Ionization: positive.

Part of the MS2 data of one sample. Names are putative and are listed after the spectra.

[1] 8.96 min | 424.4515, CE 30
424.451=100(C28H58NO+ (precursor)) 256.264=11(C16H34NO+) 57.071=4(C4H9+) 88.076=3(C4H10NO+)
239.149=2 102.092=2(C5H12NO+) 71.086=2(C5H11+) 106.111=1
89.060=1 186.222=1(C12H28N+) 116.107=1(C6H14NO+) 74.061=1(C3H8NO+)
106.115=1 59.061=1 133.086=1
[2] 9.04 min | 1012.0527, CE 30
506.531=100(C34H68NO+) 268.301=28(C18H38N+) 256.264=3 83.086=3
71.086=3 97.102=2
[3] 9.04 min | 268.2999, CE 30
268.301=100(C18H38N+ (precursor)) 69.071=9(C5H9+) 55.055=8(C4H7+) 83.086=7(C6H11+)
57.071=6(C4H9+) 97.102=5(C7H13+) 71.086=3(C5H11+) 85.102=3(C6H13+)
209.202=2 67.074=1 67.076=1 111.117=1(C8H15+)
204.167=1 226.003=1 70.097=1 93.067=1
247.234=1 95.077=1
[4] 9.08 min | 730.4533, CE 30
119.086=100(C9H11+) 713.428=15(C41H61O10+) 695.367=6 133.065=6(C9H9O+)
91.055=3 537.270=2 174.973=2
[5] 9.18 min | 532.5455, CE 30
532.546=100(C36H70NO+ (precursor)) 268.300=28(C18H38N+) 69.071=16(C5H9+) 83.086=15(C6H11+)
266.285=14(C18H36N+) 294.316=12(C20H40N+) 57.071=10(C4H9+) 97.102=10(C7H13+)
55.055=10(C4H7+) 95.086=9(C7H11+) 81.071=8(C6H9+) 67.055=6(C5H7+)
71.086=6(C5H11+) 109.102=5(C8H13+) 85.102=3(C6H13+) 111.117=3(C8H15+)
123.117=2(C9H15+) 284.295=2(C18H38NO+) 256.264=2(C16H34NO+) 133.134=1
135.117=1(C10H15+) 209.207=1 156.175=1(C10H22N+) 97.065=1
168.175=1 170.191=1 350.341=1 182.191=1
111.057=1 336.327=1 462.469=1 121.101=1
125.133=1 151.149=1 294.281=1 70.066=1
[6] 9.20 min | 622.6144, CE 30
264.269=100(C18H34N+) 604.603=41(C40H78NO2+) 282.280=11(C18H36NO+) 82.066=10(C5H8N+)
252.269=9(C17H34N+) 586.590=6 81.070=3 95.086=3
56.050=3
[7] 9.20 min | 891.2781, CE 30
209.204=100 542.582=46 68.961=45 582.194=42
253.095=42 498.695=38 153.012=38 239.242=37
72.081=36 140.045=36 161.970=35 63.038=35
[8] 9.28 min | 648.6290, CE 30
264.269=100 630.619=36 282.279=10 252.269=8(C17H34N+)
82.066=8(C5H8N+) 612.608=5 56.050=3 67.055=2
[9] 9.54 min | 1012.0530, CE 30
506.530=100(C34H68NO+) 268.300=28(C18H38N+) 256.263=4 83.086=4
97.102=3 71.086=3 85.102=2
[10] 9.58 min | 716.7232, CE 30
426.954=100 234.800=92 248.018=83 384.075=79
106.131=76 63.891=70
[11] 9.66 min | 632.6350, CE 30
264.269=100(C18H34N+) 632.634=29(C42H82NO2+ (precursor)) 282.279=9(C18H36NO+) 252.269=9(C17H34N+)
82.066=8(C5H8N+) 614.623=6 56.050=3 95.086=2
81.070=2 67.055=2 96.081=2 57.071=2
[12] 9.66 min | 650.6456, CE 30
264.269=100(C18H34N+) 632.634=41 282.279=12(C18H36NO+) 252.268=8
614.624=7(C42H80NO+) 82.066=6(C5H8N+) 56.050=3 67.055=2
[13] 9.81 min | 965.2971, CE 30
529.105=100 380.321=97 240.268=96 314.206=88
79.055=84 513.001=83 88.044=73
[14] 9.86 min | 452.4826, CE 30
452.483=100(C30H62NO+ (precursor)) 256.264=8(C16H34NO+) 57.071=3(C4H9+) 88.076=3(C4H10NO+)
71.086=2(C5H11+) 239.149=1 102.092=1(C5H12NO+) 89.060=1
74.061=1(C3H8NO+) 113.118=1 209.206=1 133.086=1
284.294=1 228.232=1 85.102=1(C6H13+) 113.123=1
[15] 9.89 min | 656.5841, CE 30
439.379=100(C27H51O4+) 59.061=26 95.086=20(C7H11+) 71.086=18(C5H11+)
57.071=16(C4H9+) 81.071=14(C6H9+) 109.102=13(C8H13+) 467.410=9(C29H55O4+)
183.175=9(C12H23O+) 68.960=7 383.316=7(C23H43O4+) 360.085=7
112.032=7 390.957=6 83.086=6(C6H11+) 125.927=6
125.919=6 118.942=6 71.050=5(C4H7O+) 103.132=5
[16] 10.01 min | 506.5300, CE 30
506.530=100(C34H68NO+ (precursor)) 268.300=49(C18H38N+) 57.071=9(C4H9+) 83.086=7(C6H11+)
69.071=7(C5H9+) 71.086=6(C5H11+) 97.102=6(C7H13+) 256.264=6(C16H34NO+)
85.102=4(C6H13+) 55.055=4(C4H7+) 239.237=3(C16H31O+) 95.086=3(C7H11+)
111.117=2(C8H15+) 81.071=2(C6H9+) 109.101=1
[17] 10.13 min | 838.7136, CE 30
67.055=100(C5H7+) 507.405=97(C31H55O5+) 109.101=92(C8H13+) 71.050=88(C4H7O+)
81.070=56(C6H9+) 475.377=54 757.631=51 83.086=48(C6H11+)
69.070=46(C5H9+) 59.061=45 95.086=44(C7H11+) 789.655=36
121.101=36(C9H13+) 603.536=30(C39H71O4+) 93.070=29(C7H9+) 493.387=27
97.102=27(C7H13+) 739.622=22 79.055=18(C6H7+) 107.086=17(C8H11+)
401.341=16 71.086=16(C5H11+) 803.322=15 472.494=14
583.057=14 169.122=14 135.116=14 111.117=13(C8H15+)
206.026=12
[18] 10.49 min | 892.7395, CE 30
597.487=100 81.070=58(C6H9+) 595.471=48 67.055=47(C5H7+)
95.086=47(C7H11+) 93.070=46(C7H9+) 79.055=33(C6H7+) 121.101=26(C9H13+)
107.086=26(C8H11+) 109.101=21(C8H13+) 135.117=20(C10H15+) 91.055=17(C7H7+)
69.070=17(C5H9+) 857.380=16 875.710=15 261.221=15
147.117=12(C11H15+) 105.070=12(C8H9+) 133.101=12(C10H13+) 149.132=11(C11H17+)
83.086=10(C6H11+) 131.086=10(C10H11+) 123.117=9(C9H15+) 119.085=8(C9H11+)
173.132=7(C13H17+) 145.101=7(C11H13+) 159.117=6(C12H15+) 175.148=6(C13H19+)
91.058=6 137.132=6(C10H17+) 839.370=5 189.163=5
892.728=5 798.768=5 187.148=4 117.070=4(C9H9+)

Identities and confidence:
1 (424.4515): Likely formula C28H57NO ([M+H]+, ion C28H58NO+). Class: Fatty Acyls.
Structure candidates for C28H57NO [M+H]+, most likely first: N-dodecylhexadecanamide, CCCCCCCCCCCCCCCC(=O)NCCCCCCCCCCCC, p=50%; CCCCCCCCCCCCNC(=O)CCCCCCCCCCCCC(C)C (in silico), p=3%; not listed, p=47%
2 (1012.0527): The ion is C68H135N2O2+.
3 (268.2999): The ion is C18H38N+. Class: Harmala alkaloids. May be an in-source fragment.
4 (730.4533): Formula only (level 4): C41H60O10, [M+NH4]+.
5 (532.5455): The ion is C36H70NO+.
Structure candidates, most likely first: 12-hydroxy-N-[(Z)-octadec-9-enyl]octadecanamide, CCCCCCCCC=CCCCCCCCCNC(=O)CCCCCCCCCCC(O)CCCCCC as [M+H-H2O]+, p=15%; N-[(9Z,12Z)-octadeca-9,12-dienyl]octadecanamide, CCCCCC=CCC=CCCCCCCCCNC(=O)CCCCCCCCCCCCCCCCC as [M+H]+, p=12%; N-(18-hydroxyoctadecyl)octadec-9-enamide, CCCCCCCCC=CCCCCCCCC(=O)NCCCCCCCCCCCCCCCCCCO as [M+H-H2O]+, p=4%; not listed, p=69%
6 (622.6144): Fragments are those of a ceramide. Mass fits Cer 18:1;O2/22:0, C40H79NO3, as [M+H]+. Double-bond positions are not determined.
7 (891.2781): Not annotated.
8 (648.6290): Fragments are those of a ceramide. Mass fits Cer 18:1;O2/24:1, C42H81NO3, as [M+H]+.
9 (1012.0530): The ion is C68H135N2O2+.
10 (716.7232): No confident match or formula.
11 (632.6350): The ion is C42H82NO2+. Class: Sphingolipids. Possibly an in-source product of 12.
12 (650.6456): Head-group and chain ions give ceramide: Cer 18:1;O2/24:0, C42H83NO3, [M+H]+. Double-bond positions are not determined.
13 (965.2971): Unassigned.
14 (452.4826): Likely formula C30H61NO ([M+H]+, ion C30H62NO+).
Structure candidates for C30H61NO [M+H]+, most likely first: N-tetradecylhexadecanamide, CCCCCCCCCCCCCCCC(=O)NCCCCCCCCCCCCCC, p=49%; N-dodecyloctadecanamide, CCCCCCCCCCCCCCCCCC(=O)NCCCCCCCCCCCC, p=14%; N-hexadecyltetradecanamide, CCCCCCCCCCCCCCCCNC(=O)CCCCCCCCCCCCC, p=5%; not listed, p=32%
15 (656.5841): Lipid: TG 36:0 (C39H74O6, [M+NH4]+). Only the total of carbons and double bonds is known.
16 (506.5300): The ion is C34H68NO+. Class: Fatty Acyls.
17 (838.7136): Likely formula C50H92O8 ([M+NH4]+, ion C50H96NO8+). Class: Glycerolipids.
Structure candidates for C50H92O8 [M+NH4]+, most likely first: CCCCCCCCC=CCCCCCCCC(=O)OCC(COC(=O)CCCCCCCC(OC)OC)OC(=O)CCCCCCCC=CCCCCCCCC (in silico), p=12%; CCCCCCCCC=CCCCCCCCC(=O)OCC(COC(=O)CCCCCCCC=CCCCCCCCC)OC(=O)CCCCCCCC(OC)OC (in silico), p=4%; not listed, p=84%
18 (892.7395): [M+NH4]+ of TG 54:8, C57H94O6 (rule-based lipid annotation). Sum composition; the individual chains are not resolved.
